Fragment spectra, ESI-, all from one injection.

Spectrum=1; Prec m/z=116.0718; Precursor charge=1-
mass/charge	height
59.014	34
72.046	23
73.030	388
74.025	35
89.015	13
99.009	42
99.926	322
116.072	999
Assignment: The ion is C5H10NO2-. Class: Carboxylic acids and derivatives. (p = 1.00). tR 2.8 min. CE 40.
Fragment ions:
  m/z 59.014 C2H3O2-
  m/z 72.046 C3H6NO-
  m/z 73.030 C3H5O2-
  m/z 74.025 C2H4NO2-
  m/z 116.072 precursor

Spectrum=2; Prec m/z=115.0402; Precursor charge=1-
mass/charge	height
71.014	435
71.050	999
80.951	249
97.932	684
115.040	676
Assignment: C5H7O3-; most likely C5H8O3 as [M-H]-. No structure assigned. (p = 0.98). tR 2.9 min. CE 40.
Chance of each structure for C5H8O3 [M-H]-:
  0.30 Levulinic acid, CC(=O)CCC(=O)O
  0.06 4-hydroxypent-2-enoic acid, CC(O)C=CC(=O)O
  0.04 4-hydroxypent-3-enoic acid, CC(O)=CCC(=O)O
  0.60 none of these
Fragment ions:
  m/z 71.014 C3H3O2-
  m/z 71.050 C4H7O-
  m/z 115.040 precursor

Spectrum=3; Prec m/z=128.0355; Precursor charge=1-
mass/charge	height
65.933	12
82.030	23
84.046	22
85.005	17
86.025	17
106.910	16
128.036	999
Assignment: The ion is C5H6NO3-. (p = 0.97). tR 3.0 min. CE 40.
Fragment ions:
  m/z 82.030 C4H4NO-
  m/z 84.046 C4H6NO-
  m/z 86.025 C3H4NO2-
  m/z 128.036 precursor

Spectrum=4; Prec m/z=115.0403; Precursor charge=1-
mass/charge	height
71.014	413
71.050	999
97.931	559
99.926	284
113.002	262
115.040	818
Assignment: C5H7O3-; most likely C5H8O3 as [M-H]-. No structure assigned. (p = 0.95). tR 3.1 min. CE 40.
Chance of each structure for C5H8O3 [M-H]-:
  0.36 Levulinic acid, CC(=O)CCC(=O)O
  0.05 3-Oxopentanoic acid, CCC(=O)CC(=O)O
  0.59 none of these
Fragment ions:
  m/z 71.014 C3H3O2-
  m/z 71.050 C4H7O-
  m/z 115.040 precursor

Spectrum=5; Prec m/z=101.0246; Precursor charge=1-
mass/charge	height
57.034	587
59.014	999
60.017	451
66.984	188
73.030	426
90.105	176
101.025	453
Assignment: The ion is C4H5O3-. (p = 1.00). tR 3.2 min. CE 40.
Fragment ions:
  m/z 57.034 C3H5O-
  m/z 59.014 C2H3O2-
  m/z 73.030 C3H5O2-
  m/z 101.025 precursor

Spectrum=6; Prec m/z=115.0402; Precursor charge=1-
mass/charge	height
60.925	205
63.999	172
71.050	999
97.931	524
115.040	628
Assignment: C5H7O3-; most likely C5H8O3 as [M-H]-. No structure assigned. (p = 0.91). tR 3.3 min. CE 40.
Chance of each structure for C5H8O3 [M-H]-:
  0.30 3-Oxopentanoic acid, CCC(=O)CC(=O)O
  0.11 5-oxopentanoate, O=CCCCC(=O)O
  0.06 4-hydroxypent-2-enoic acid, CC(O)C=CC(=O)O
  0.05 alpha-Ketoisovaleric acid, CC(C)C(=O)C(=O)O
  0.48 none of these
Fragment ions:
  m/z 71.050 C4H7O-
  m/z 115.040 precursor

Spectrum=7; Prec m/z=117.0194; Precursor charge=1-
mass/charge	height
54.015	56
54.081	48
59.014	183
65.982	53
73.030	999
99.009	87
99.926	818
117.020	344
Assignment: The ion is C4H5O4-. (p = 1.00). tR 3.4 min. CE 40.
Fragment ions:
  m/z 59.014 C2H3O2-
  m/z 73.030 C3H5O2-
  m/z 99.009 C4H3O3-
  m/z 117.020 precursor

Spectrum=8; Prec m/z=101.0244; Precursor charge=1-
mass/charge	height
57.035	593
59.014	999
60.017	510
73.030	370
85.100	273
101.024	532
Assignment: The ion is C4H5O3-. (p = 1.00). tR 3.4 min. CE 40.
Fragment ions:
  m/z 57.035 C3H5O-
  m/z 59.014 C2H3O2-
  m/z 73.030 C3H5O2-
  m/z 101.024 precursor

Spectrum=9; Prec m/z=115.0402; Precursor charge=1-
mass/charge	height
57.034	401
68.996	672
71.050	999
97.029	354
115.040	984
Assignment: C5H7O3-; most likely C5H8O3 as [M-H]-. No structure assigned. (p = 0.98). tR 3.5 min. CE 40.
Chance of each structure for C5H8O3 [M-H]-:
  0.41 Levulinic acid, CC(=O)CCC(=O)O
  0.08 5-oxopentanoate, O=CCCCC(=O)O
  0.03 2-(2-methyloxiran-2-yl)acetic acid, CC1(CC(=O)O)CO1 (in silico)
  0.48 none of these
Fragment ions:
  m/z 57.034 C3H5O-
  m/z 71.050 C4H7O-
  m/z 97.029 C5H5O2-
  m/z 115.040 precursor

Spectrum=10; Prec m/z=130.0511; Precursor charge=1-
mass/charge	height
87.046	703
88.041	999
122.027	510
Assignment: The ion is C5H8NO3-. (p = 0.95). tR 3.5 min. CE 40.
Fragment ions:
  m/z 87.046 C4H7O2-
  m/z 88.041 C3H6NO2-

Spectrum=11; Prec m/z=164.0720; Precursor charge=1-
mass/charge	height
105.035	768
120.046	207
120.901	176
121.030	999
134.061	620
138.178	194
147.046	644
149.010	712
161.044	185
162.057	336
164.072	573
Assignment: C9H10NO2-; most likely C9H11NO2 as [M-H]-. No structure assigned. (p = 0.98). tR 3.6 min. CE 40.
Chance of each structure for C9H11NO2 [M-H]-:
  0.36 N-(2-Hydroxyethyl)benzamide, O=C(NCCO)c1ccccc1
  0.05 Phenylalanine, NC(Cc1ccccc1)C(=O)O
  0.59 none of these
Fragment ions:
  m/z 105.035 C7H5O-
  m/z 120.046 C7H6NO-
  m/z 121.030 C7H5O2-
  m/z 134.061 C8H8NO-
  m/z 147.046 C9H7O2-
  m/z 164.072 precursor

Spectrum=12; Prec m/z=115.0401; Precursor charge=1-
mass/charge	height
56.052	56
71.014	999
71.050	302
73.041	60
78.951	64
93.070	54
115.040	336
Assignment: C5H7O3-; most likely C5H8O3 as [M-H]-. No structure assigned. (p = 0.91). tR 3.7 min. CE 40.
Chance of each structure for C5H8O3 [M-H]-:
  0.07 4-methyloxetane-2-carboxylic acid, CC1CC(C(=O)O)O1
  0.07 2-Oxopentanoic acid, CCCC(=O)C(=O)O
  0.05 4-hydroxy-3-methylbut-2-enoic acid, CC(=CC(=O)O)CO
  0.81 none of these
Fragment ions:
  m/z 71.014 C3H3O2-
  m/z 71.050 C4H7O-
  m/z 115.040 precursor

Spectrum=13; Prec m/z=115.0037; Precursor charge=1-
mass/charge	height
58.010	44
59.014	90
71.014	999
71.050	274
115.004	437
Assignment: The ion is C4H3O4-. (p = 1.00). tR 3.7 min. CE 40.
Fragment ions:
  m/z 59.014 C2H3O2-
  m/z 71.014 C3H3O2-
  m/z 115.004 precursor

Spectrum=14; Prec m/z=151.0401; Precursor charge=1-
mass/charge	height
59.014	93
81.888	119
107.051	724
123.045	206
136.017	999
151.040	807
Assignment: C8H7O3-; most likely C8H8O3 as [M-H]-. No structure assigned. (p = 0.99). tR 3.7 min. CE 40.
Chance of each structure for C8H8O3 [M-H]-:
  0.21 COC1=CC(=CO)C=CC1=O
  0.07 Ortho-Vanillin, COc1cccc(C=O)c1O
  0.04 3-Methoxytropolone, COc1ccccc(O)c1=O
  0.04 2-Hydroxy-5-methoxybenzaldehyde, COc1ccc(O)c(C=O)c1
  0.64 none of these
Fragment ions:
  m/z 59.014 C2H3O2-
  m/z 107.051 C7H7O-
  m/z 123.045 C7H7O2-
  m/z 136.017 C7H4O3-•
  m/z 151.040 precursor

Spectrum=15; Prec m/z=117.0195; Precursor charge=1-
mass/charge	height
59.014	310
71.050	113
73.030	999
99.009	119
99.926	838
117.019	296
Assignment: The ion is C4H5O4-. (p = 1.00). tR 3.8 min. CE 40.
Fragment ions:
  m/z 59.014 C2H3O2-
  m/z 73.030 C3H5O2-
  m/z 99.009 C4H3O3-
  m/z 117.019 precursor

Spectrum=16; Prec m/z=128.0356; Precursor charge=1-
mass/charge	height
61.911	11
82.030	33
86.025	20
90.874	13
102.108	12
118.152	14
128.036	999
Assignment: The ion is C5H6NO3-. (p = 0.99). tR 3.8 min. CE 40.
Fragment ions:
  m/z 82.030 C4H4NO-
  m/z 86.025 C3H4NO2-
  m/z 128.036 precursor

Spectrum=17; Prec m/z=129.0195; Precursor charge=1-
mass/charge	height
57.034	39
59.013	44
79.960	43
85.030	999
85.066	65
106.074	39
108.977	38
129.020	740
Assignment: C5H5O4-; most likely C5H6O4 as [M-H]-. No structure assigned. (p = 0.98). tR 3.9 min. CE 40.
Chance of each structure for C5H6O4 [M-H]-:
  0.20 Itaconic acid, C=C(CC(=O)O)C(=O)O
  0.04 3-hydroxy-4-oxopent-2-enoic acid, CC(=O)C(O)=CC(=O)O
  0.76 none of these
Fragment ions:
  m/z 59.013 C2H3O2-
  m/z 85.030 C4H5O2-
  m/z 129.020 precursor

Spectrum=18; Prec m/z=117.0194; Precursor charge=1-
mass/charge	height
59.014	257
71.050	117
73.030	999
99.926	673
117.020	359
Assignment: The ion is C4H5O4-. (p = 1.00). tR 4.0 min. CE 40.
Fragment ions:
  m/z 59.014 C2H3O2-
  m/z 73.030 C3H5O2-
  m/z 117.020 precursor

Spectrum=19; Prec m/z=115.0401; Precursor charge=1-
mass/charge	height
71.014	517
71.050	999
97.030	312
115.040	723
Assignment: C5H7O3-; most likely C5H8O3 as [M-H]-. No structure assigned. (p = 0.99). tR 4.0 min. CE 40.
Chance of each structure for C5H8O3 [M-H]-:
  0.17 Levulinic acid, CC(=O)CCC(=O)O
  0.15 5-oxopentanoate, O=CCCCC(=O)O
  0.68 none of these
Fragment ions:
  m/z 71.014 C3H3O2-
  m/z 71.050 C4H7O-
  m/z 97.030 C5H5O2-
  m/z 115.040 precursor

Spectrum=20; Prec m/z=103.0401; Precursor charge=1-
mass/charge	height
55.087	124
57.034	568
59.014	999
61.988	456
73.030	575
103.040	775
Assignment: The ion is C4H7O3-. Class: Organooxygen compounds. (p = 1.00). tR 4.1 min. CE 40.
Fragment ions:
  m/z 57.034 C3H5O-
  m/z 59.014 C2H3O2-
  m/z 73.030 C3H5O2-
  m/z 103.040 precursor

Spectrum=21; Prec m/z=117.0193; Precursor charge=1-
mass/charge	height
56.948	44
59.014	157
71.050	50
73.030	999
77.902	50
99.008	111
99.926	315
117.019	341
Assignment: The ion is C4H5O4-. (p = 1.00). tR 4.2 min. CE 40.
Fragment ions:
  m/z 59.014 C2H3O2-
  m/z 73.030 C3H5O2-
  m/z 99.008 C4H3O3-
  m/z 117.019 precursor

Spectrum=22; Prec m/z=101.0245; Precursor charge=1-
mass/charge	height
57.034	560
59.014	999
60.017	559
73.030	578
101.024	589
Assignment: The ion is C4H5O3-. (p = 1.00). tR 4.3 min. CE 40.
Fragment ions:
  m/z 57.034 C3H5O-
  m/z 59.014 C2H3O2-
  m/z 73.030 C3H5O2-
  m/z 101.024 precursor

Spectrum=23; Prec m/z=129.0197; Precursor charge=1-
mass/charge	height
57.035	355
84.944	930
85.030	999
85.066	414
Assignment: The ion is C5H5O4-. (p = 0.92). tR 4.3 min. CE 40.
Chance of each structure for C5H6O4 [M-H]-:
  0.34 Acetylpyruvic acid, CC(=O)CC(=O)C(=O)O
  0.06 4,5-dihydroxy-3-methyl-3H-furan-2-one, CC1C(=O)OC(O)=C1O
  0.60 none of these
Fragment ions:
  m/z 57.035 C3H5O-
  m/z 85.030 C4H5O2-

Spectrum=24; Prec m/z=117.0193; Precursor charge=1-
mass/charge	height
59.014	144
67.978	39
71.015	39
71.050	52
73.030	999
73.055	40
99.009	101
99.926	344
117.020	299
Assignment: The ion is C4H5O4-. (p = 1.00). tR 4.4 min. CE 40.
Fragment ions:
  m/z 59.014 C2H3O2-
  m/z 73.030 C3H5O2-
  m/z 99.009 C4H3O3-
  m/z 117.020 precursor

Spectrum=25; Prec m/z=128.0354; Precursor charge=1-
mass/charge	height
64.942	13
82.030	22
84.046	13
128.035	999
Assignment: The ion is C5H6NO3-. (p = 1.00). tR 4.4 min. CE 40.
Fragment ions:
  m/z 82.030 C4H4NO-
  m/z 84.046 C4H6NO-
  m/z 128.035 precursor

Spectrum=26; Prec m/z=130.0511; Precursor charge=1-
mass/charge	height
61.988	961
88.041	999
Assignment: The ion is C5H8NO3-. Class: Carboxylic acids and derivatives. (p = 0.98). tR 4.5 min. CE 40.
Fragment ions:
  m/z 88.041 C3H6NO2-

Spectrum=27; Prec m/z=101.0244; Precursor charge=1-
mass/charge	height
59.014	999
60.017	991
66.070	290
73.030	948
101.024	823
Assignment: The ion is C4H5O3-. (p = 1.00). tR 4.5 min. CE 40.
Fragment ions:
  m/z 59.014 C2H3O2-
  m/z 73.030 C3H5O2-
  m/z 101.024 precursor

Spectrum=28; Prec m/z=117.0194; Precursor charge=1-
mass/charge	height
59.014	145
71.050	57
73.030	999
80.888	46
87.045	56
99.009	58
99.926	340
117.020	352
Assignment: The ion is C4H5O4-. (p = 1.00). tR 4.6 min. CE 40.
Fragment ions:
  m/z 59.014 C2H3O2-
  m/z 73.030 C3H5O2-
  m/z 99.009 C4H3O3-
  m/z 117.020 precursor

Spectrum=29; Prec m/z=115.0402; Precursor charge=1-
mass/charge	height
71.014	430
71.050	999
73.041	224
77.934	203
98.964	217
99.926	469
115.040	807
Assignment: C5H7O3-; most likely C5H8O3 as [M-H]-. No structure assigned. (p = 0.92). tR 4.6 min. CE 40.
Chance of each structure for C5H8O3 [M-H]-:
  0.14 Levulinic acid, CC(=O)CCC(=O)O
  0.04 3-ethenoxypropanoic acid, C=COCCC(=O)O
  0.82 none of these
Fragment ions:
  m/z 71.014 C3H3O2-
  m/z 71.050 C4H7O-
  m/z 115.040 precursor

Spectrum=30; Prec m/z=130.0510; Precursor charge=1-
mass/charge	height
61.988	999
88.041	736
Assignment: The ion is C5H8NO3-. Class: Carboxylic acids and derivatives. (p = 0.98). tR 4.7 min. CE 40.
Fragment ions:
  m/z 88.041 C3H6NO2-

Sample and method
Sample origin: Mus musculus
MS platform: Thermo Q Exactive Plus Orbitrap
Sample metadata: treatment: untreated; material: bone marrow-derived macrophages; genotype: ApoE knockout; chromatography: HILIC; XBridge Amide (100 x 4.6mm, 3.5um)
Title: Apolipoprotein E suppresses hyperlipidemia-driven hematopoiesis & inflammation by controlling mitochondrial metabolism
